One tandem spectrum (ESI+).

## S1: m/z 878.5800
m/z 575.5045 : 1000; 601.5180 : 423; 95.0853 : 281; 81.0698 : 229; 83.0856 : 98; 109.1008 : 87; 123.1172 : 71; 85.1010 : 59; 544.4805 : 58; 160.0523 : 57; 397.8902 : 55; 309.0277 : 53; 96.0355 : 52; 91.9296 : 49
phosphatidylinositol; PI 36:3; C45H81O13P; [M+NH4]+. Sum composition; the individual chains are not resolved. Elutes at 4.9 min.
Peaks:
  601.5180 C39H69O4+
  575.5045 C37H67O4+
  123.1172 C9H15+
  109.1008 C8H13+
  95.0853 C7H11+
  85.1010 C6H13+
  83.0856 C6H11+
  81.0698 C6H9+

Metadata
Source: Zea mays
MS platform: Q-Exactive
Preparation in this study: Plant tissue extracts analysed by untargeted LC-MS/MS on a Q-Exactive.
Sample: time: time point T3; material: root; treatment: uninoculated control
Project: Corn Time Laps II
Accession: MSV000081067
